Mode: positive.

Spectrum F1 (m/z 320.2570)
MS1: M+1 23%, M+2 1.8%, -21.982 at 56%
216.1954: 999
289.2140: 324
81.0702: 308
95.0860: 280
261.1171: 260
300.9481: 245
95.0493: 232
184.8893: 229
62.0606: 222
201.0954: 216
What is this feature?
Ion formula C18H35NNaO2+; adduct and structure open. Another ion of the same compound would help confirm this. Eluted at 439 s. Energy setting: 40.
Annotated peaks: m/z 62.0606 C2H8NO+; m/z 81.0702 C6H9+; m/z 95.0493 C6H7O+; m/z 95.0860 C7H11+; m/z 216.1954 C12H26NO2+; m/z 289.2140 C17H30NaO2+

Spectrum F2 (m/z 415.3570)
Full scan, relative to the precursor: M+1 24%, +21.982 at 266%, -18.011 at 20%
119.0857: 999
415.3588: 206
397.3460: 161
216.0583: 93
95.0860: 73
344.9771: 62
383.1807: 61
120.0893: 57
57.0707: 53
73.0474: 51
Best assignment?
Ion formula C28H47O2+; adduct and structure open. Eluted at 438 s. Energy setting: 40.
Annotated peaks: m/z 57.0707 C4H9+; m/z 95.0860 C7H11+; m/z 119.0857 C9H11+; m/z 397.3460 C28H45O+; m/z 415.3588 precursor

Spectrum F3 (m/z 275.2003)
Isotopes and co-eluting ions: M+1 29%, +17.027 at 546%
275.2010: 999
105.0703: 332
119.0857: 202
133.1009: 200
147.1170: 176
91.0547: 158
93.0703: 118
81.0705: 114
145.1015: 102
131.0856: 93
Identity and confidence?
Ion formula C18H27O2+; adduct and structure open. Class: Fatty Acyls. Eluted at 438 s. Energy setting: 40.
Annotated peaks: m/z 81.0705 C6H9+; m/z 91.0547 C7H7+; m/z 93.0703 C7H9+; m/z 105.0703 C8H9+; m/z 119.0857 C9H11+; m/z 131.0856 C10H11+; m/z 133.1009 C10H13+; m/z 145.1015 C11H13+; m/z 147.1170 C11H15+; m/z 275.2010 precursor

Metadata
Source: Triticum aestivum
Acquired on: Thermo Q Exactive HF-X Orbitrap
Extract: 80% methanol
Method: positive polarity, C18
Strain: Zhengmai 7698
Material: grain
Sample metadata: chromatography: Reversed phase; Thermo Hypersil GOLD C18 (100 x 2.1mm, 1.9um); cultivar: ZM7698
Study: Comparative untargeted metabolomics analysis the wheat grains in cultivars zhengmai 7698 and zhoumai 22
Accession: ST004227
